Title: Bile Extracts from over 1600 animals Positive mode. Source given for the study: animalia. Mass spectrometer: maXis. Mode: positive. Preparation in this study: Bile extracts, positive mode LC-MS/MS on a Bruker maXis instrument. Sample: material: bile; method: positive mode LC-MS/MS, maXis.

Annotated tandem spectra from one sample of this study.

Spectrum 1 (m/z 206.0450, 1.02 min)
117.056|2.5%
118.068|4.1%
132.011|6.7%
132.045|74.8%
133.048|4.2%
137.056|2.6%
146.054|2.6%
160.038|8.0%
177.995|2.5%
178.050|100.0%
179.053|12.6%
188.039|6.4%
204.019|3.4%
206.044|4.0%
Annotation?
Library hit: xanthurenic acid; C10H7NO4; [M+H]+; O=C(O)c1cc(=O)c2cccc(O)c2[nH]1. Compound class: Quinolines and derivatives.
Annotated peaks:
206.044 precursor
178.050 C9H8NO3+
160.038 C9H6NO2+
132.045 C8H6NO+

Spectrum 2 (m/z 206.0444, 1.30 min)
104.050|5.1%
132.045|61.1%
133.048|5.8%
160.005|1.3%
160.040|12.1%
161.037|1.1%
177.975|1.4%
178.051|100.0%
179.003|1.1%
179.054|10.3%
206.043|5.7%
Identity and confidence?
C10H7NO4, seen as [M+H]+. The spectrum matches xanthurenic acid, O=C(O)c1cc(=O)c2cccc(O)c2[nH]1 (MSI level 2). (Quinolines and derivatives).
Annotated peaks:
206.043 precursor
178.051 C9H8NO3+
160.040 C9H6NO2+
132.045 C8H6NO+
104.050 C7H6N+

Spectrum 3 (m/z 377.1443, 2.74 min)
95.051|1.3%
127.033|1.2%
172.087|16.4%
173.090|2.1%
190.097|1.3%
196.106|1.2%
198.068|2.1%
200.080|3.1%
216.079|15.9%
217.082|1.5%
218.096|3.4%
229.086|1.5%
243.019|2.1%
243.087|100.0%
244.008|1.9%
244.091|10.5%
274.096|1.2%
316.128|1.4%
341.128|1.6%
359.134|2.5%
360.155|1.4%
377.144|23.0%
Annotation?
Formula C17H20N4O6, ion [M+H]+. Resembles Riboflavin (n1c2n(CC(O)C(O)C(O)CO)c3cc(C)c(C)cc3nc-2c(=O)[nH]c1=O) but not peak for peak; possibly an isomer. Belongs to Organoheterocyclic compounds > Pteridines and derivatives.
Annotated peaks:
377.144 precursor
359.134 C17H19N4O5+
218.096 C16H12N+
216.079 C16H10N+
200.080 C11H10N3O+
190.097 C10H12N3O+
172.087 C10H10N3+

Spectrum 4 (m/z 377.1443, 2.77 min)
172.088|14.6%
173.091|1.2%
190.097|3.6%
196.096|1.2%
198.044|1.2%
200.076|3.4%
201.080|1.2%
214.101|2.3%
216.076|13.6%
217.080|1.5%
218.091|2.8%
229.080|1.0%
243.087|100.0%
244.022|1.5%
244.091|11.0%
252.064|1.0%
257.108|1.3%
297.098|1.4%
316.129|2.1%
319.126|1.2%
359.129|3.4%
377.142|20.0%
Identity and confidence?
C17H20N4O6, seen as [M+H]+; assigned to Riboflavin, Cc1cc2nc3c(=O)[nH]c(=O)nc-3n(CC(O)C(O)C(O)CO)c2cc1C. Likely class: Pteridines and derivatives. Estimated probability 0.93.
Annotated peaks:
377.142 precursor
216.076 C11H10N3O2+
172.088 C10H10N3+
Ranked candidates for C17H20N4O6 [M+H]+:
Riboflavin, Cc1cc2nc3c(=O)[nH]c(=O)nc-3n(CC(O)C(O)C(O)CO)c2cc1C 0.93
other 0.07

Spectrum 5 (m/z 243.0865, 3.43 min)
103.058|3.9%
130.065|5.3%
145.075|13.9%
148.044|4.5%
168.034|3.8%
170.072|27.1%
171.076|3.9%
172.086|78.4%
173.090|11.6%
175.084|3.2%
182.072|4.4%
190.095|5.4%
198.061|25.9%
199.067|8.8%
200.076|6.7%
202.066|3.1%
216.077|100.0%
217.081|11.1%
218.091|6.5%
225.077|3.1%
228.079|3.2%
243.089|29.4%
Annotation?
lumichrome, C12H10N4O2, [M+H]+, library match (level 2). SMILES Cc1cc2nc3[nH]c(=O)[nH]c(=O)c3nc2cc1C. (Organoheterocyclic compounds > Pteridines and derivatives).
Annotated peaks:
243.089 precursor
225.077 C12H9N4O+
216.077 C11H10N3O2+
172.086 C10H10N3+
170.072 C10H8N3+
145.075 C9H9N2+
130.065 C9H8N+

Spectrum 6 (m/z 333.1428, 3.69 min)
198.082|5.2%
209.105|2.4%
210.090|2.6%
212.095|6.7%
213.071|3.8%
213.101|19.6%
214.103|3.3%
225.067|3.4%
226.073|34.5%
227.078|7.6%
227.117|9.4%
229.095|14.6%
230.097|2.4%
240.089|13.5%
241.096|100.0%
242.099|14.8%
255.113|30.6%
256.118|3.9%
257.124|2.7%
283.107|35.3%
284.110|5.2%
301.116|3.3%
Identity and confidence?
C17H21N2O5+; most likely C17H20N2O5 as [M+H]+. No structure assigned. Estimated probability 0.93.
Annotated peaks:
283.107 C16H15N2O3+
255.113 C15H15N2O2+
241.096 C14H13N2O2+
229.095 C13H13N2O2+
227.117 C14H15N2O+
213.101 C13H13N2O+

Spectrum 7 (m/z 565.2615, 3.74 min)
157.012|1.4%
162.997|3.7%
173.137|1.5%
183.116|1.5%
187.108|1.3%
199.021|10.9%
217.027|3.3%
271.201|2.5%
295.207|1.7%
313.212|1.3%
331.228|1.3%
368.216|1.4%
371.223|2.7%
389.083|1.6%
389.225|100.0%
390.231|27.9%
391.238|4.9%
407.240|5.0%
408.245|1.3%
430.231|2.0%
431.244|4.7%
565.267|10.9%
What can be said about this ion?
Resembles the [M+Na]+ spectrum of Cholic acid glucuronide (CC(CCC(=O)O)C1CCC2C3C(O)CC4CC(OC5OC(C(=O)O)C(O)C(O)C5O)CCC4(C)C3CC(O)C12C, m/z 607.3089); the precursor differs by -C3H6. Ion C27H42NaO11+, neutral C27H42O11. The scaffold is a hypothesis.
Annotated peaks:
565.267 precursor
389.225 C21H34NaO5+
331.228 C21H31O3+
313.212 C19H30NaO2+
199.021 C6H8NaO6+

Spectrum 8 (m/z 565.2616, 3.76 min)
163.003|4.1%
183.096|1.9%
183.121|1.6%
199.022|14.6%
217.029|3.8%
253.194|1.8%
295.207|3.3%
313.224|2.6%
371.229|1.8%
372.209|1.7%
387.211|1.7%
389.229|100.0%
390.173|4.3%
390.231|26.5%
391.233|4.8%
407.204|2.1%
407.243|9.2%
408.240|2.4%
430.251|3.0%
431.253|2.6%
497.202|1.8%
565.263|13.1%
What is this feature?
Level 3: related to the [M+Na]+ ion of Cholic acid glucuronide, CC(CCC(=O)O)C1CCC2C3C(O)CC4CC(OC5OC(C(=O)O)C(O)C(O)C5O)CCC4(C)C3CC(O)C12C, with -C3H6 (-42.0470 Da). Likely C27H42O11, observed as [M+Na]+. The link is tentative.
Annotated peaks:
565.263 precursor
389.229 C21H34NaO5+
387.211 C21H32NaO5+
295.207 C21H27O+

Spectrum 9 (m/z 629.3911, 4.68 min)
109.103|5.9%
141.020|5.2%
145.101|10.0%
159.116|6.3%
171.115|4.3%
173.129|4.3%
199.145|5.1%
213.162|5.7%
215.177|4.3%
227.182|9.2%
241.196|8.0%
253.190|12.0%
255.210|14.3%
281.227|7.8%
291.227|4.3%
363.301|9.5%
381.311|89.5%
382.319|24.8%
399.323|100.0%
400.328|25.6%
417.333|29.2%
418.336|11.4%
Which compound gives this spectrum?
C33H57O11+; most likely C33H56O11 as [M+H]+. No structure assigned. Likely class: Steroids and steroid derivatives. Estimated probability 0.94.
Annotated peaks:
417.333 C27H45O3+
399.323 C27H43O2+
281.227 C21H29+
255.210 C19H27+
241.196 C18H25+
213.162 C16H21+
171.115 C13H15+
159.116 C12H15+
145.101 C11H13+
109.103 C8H13+

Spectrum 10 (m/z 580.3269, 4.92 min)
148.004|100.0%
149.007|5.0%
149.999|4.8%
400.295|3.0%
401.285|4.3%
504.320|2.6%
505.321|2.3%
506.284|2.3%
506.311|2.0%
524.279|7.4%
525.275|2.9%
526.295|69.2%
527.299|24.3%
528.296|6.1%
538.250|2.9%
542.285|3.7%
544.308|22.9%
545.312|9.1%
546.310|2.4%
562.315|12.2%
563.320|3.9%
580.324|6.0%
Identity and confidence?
Level 3: related to the [M+Na]+ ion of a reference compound, CC(CCC(O)C(C)C(=O)NCCS(=O)(=O)O)C1CCC2C3C(O)CC4CC(O)CCC4(C)C3CC(O)C12C, with -O (-15.9949 Da). That gives C29H51NO7S ([M+Na]+). Most simply one oxygen fewer (a deoxy form), position undetermined. Treat the relationship as a lead only.
Annotated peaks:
580.324 precursor
562.315 C29H49NNaO6S+

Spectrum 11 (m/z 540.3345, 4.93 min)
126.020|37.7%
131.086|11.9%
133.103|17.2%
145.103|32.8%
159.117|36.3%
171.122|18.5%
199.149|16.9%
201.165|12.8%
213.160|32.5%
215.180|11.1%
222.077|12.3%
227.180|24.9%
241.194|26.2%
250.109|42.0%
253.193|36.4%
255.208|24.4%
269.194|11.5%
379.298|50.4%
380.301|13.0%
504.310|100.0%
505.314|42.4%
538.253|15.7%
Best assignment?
The ion is C29H50NO6S+. Likely class: Steroids and steroid derivatives. Estimated probability 0.99.
Annotated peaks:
504.310 C29H46NO4S+
379.298 C27H39O+
269.194 C16H29OS+
255.208 C19H27+
253.193 C19H25+
241.194 C18H25+
215.180 C16H23+
199.149 C15H19+
159.117 C12H15+
145.103 C8H17S+
133.103 C10H13+
131.086 C10H11+
126.020 C2H8NO3S+

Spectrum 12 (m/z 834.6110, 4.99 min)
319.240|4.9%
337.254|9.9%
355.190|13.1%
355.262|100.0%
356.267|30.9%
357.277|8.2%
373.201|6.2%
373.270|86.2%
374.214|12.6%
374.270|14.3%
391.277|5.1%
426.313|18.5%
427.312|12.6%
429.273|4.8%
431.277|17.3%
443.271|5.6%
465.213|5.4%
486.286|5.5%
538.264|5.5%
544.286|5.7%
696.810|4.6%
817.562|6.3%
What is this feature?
The ion is C48H84NO10+. Likely class: Steroids and steroid derivatives. Estimated probability 0.97.
Annotated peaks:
538.264 C27H40NO10+
465.213 C24H33O9+
443.271 C34H35+
426.313 C31H40N+
374.270 C23H36NO3+
373.270 C24H37O3+
373.201 C22H29O5+
357.277 C24H37O2+
355.262 C24H35O2+
355.190 C22H27O4+
337.254 C24H33O+
319.240 C24H31+

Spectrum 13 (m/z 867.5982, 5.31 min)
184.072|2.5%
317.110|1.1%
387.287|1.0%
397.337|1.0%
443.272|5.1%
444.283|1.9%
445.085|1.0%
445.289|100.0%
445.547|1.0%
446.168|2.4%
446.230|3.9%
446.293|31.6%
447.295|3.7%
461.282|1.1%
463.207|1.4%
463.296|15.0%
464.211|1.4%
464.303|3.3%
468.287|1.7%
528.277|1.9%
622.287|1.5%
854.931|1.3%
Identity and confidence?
The ion is C50H84NaO10+. Likely class: Steroids and steroid derivatives. Estimated probability 1.00.

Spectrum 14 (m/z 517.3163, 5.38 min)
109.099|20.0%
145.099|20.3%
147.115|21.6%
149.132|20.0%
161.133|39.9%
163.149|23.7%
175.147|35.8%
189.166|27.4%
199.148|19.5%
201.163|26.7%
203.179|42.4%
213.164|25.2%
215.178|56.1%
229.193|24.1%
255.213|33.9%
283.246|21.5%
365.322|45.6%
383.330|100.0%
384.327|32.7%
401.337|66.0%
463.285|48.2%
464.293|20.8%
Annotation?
Level 3: related to the [M+H-H2O]+ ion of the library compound, CC(CCCC(C)(O)COS(=O)(=O)O)C1CCC2C3C(O)CC4CC(O)CCC4(C)C3CC(O)C12C, with +H2 (+2.0157 Da). Ion formula C27H49O7S+. The scaffold is a hypothesis.
Annotated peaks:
463.285 C27H43O4S+
383.330 C24H47OS+
365.322 C24H45S+
255.213 C16H31S+
229.193 C17H25+
215.178 C16H23+
213.164 C16H21+
203.179 C15H23+
201.163 C15H21+
199.148 C15H19+
189.166 C11H25S+
175.147 C13H19+
163.149 C12H19+
161.133 C12H17+
149.132 C11H17+
147.115 C11H15+

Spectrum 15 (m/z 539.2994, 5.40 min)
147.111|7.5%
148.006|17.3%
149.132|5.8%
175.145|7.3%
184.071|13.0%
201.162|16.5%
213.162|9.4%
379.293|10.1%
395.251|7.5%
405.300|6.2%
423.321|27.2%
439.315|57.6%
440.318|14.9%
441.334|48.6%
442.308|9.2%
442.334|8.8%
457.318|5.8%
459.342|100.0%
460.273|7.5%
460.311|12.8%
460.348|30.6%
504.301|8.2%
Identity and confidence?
The ion is C27H48NaO7S+. Likely class: Steroids and steroid derivatives. Estimated probability 0.95.
Annotated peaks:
459.342 C27H48NaO4+
457.318 C25H45O7+
441.334 C27H46NaO3+
149.132 C11H17+

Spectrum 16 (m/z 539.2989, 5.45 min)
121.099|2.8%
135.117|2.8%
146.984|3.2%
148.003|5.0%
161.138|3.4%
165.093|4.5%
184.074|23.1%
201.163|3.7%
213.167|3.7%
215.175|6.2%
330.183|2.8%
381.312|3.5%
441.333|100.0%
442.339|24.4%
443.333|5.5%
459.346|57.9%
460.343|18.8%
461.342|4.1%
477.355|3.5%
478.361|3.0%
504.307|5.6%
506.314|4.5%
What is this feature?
C27H48NaO7S+; most likely C27H48O7S as [M+Na]+. No structure assigned. Likely class: Steroids and steroid derivatives. Estimated probability 0.93.
Annotated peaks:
459.346 C27H48NaO4+
441.333 C27H46NaO3+

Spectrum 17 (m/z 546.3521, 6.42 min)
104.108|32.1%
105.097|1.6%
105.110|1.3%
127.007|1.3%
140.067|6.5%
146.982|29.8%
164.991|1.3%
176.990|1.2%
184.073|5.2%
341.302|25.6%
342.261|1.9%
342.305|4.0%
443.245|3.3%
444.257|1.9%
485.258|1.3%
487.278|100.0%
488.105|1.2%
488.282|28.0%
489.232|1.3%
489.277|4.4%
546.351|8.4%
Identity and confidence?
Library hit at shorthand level: LPC 18:0 | C26H54NO7P | [M+Na]+. Belongs to lysophosphatidylcholine.
Annotated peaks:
546.351 precursor
487.278 C23H45NaO7P+
341.302 C21H41O3+
146.982 C2H5NaO4P+
104.108 C5H14NO+

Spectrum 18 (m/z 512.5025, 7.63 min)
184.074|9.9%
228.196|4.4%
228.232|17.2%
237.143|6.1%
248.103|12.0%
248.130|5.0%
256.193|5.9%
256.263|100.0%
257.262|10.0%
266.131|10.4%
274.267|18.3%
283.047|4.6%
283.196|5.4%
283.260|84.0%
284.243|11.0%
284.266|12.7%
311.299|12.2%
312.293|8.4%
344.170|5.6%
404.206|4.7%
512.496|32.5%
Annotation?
The ion is C32H66NO3+. Estimated probability 0.94.
Annotated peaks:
283.260 C18H35O2+
256.263 C16H34NO+
228.232 C14H30NO+
228.196 C13H26NO2+

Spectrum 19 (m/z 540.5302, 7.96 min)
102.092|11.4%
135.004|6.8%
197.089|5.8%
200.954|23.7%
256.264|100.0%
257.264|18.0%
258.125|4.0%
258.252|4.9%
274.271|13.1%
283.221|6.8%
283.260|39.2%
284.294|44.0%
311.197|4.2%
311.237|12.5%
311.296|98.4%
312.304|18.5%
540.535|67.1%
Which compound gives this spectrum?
The ion is C34H70NO3+. Estimated probability 0.99.
Annotated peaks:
540.535 precursor
311.296 C20H39O2+
284.294 C18H38NO+
274.271 C16H36NO2+
256.264 C16H34NO+
102.092 C5H12NO+

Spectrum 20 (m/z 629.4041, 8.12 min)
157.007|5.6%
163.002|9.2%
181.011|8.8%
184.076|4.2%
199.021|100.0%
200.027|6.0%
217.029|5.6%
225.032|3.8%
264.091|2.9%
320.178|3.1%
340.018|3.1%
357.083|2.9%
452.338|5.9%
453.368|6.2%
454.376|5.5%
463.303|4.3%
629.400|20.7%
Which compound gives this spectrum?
C35H58NaO8+; most likely C35H58O8 as [M+Na]+. No structure assigned. Estimated probability 0.91.
Annotated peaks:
629.400 precursor
453.368 C29H50NaO2+
199.021 C6H8NaO6+
181.011 C6H6NaO5+
Ranked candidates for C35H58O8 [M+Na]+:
Cc1c(C)c2c(c(C)c1OC1OC(C(=O)O)C(O)C(O)C1O)CCC(C)(CCCC(C)CCCC(C)CCCC(C)C)O2 (in silico) 0.14
other 0.86

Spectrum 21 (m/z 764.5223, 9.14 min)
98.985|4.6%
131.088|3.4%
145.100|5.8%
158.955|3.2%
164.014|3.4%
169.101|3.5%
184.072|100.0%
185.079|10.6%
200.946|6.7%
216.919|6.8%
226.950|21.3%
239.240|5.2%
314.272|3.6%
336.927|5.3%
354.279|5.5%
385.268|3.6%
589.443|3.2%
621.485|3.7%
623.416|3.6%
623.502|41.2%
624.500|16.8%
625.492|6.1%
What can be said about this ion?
The ion is C43H75NO8P+. Likely class: Glycerophospholipids. Estimated probability 0.96.
Annotated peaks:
625.492 C37H70O5P+
623.502 C41H67O4+
185.079 C9H13O4+
184.072 C5H15NO4P+
145.100 C11H13+
98.985 H4O4P+

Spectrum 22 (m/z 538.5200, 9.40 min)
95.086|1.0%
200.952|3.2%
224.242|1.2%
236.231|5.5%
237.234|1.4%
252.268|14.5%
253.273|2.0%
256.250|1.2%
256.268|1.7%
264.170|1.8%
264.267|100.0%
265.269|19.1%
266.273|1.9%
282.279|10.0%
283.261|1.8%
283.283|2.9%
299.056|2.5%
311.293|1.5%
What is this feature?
Cer 18:1;O2/16:0, C34H67NO3, [M+H]+; ceramide by its class-specific fragments.
Annotated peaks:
282.279 C18H36NO+
264.267 C18H34N+
252.268 C17H34N+

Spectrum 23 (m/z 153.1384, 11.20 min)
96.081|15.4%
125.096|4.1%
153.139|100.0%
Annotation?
The ion is C9H17N2+. Estimated probability 1.00.
Annotated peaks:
153.139 precursor
96.081 C6H10N+

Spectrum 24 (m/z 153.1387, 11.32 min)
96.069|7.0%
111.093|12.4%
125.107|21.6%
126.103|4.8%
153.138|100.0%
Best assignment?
The ion is C9H17N2+. Estimated probability 1.00.
Annotated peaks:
153.138 precursor
125.107 C7H13N2+
111.093 C6H11N2+

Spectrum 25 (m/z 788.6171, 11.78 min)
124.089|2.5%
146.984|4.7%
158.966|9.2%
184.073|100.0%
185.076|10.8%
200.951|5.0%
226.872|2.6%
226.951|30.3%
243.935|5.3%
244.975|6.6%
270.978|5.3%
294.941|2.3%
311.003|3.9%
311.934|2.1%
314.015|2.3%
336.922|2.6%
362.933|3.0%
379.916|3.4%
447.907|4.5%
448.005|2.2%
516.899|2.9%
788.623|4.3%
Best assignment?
C44H87NO8P+; most likely C44H86NO8P as [M+H]+. No structure assigned. Likely class: Glycerophospholipids. Estimated probability 0.94.
Annotated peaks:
788.623 precursor
184.073 C5H15NO4P+
146.984 C4H4O4P+

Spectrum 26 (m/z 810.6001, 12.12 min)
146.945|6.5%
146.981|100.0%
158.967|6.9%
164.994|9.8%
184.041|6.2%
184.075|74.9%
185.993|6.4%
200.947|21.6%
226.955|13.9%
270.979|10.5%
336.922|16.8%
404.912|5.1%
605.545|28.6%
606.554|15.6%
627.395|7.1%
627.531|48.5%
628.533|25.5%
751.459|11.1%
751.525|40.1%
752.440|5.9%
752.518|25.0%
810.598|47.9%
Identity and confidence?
The ion is C44H86NNaO8P+. Likely class: Glycerophospholipids. Estimated probability 0.95.
Annotated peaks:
810.598 precursor
752.518 C40H76NNaO8P+
751.525 C41H77NaO8P+
627.395 C32H61NaO8P+
185.993 C4H6NNaO4P+
146.981 C2H5NaO4P+
146.945 CHNaO5P+
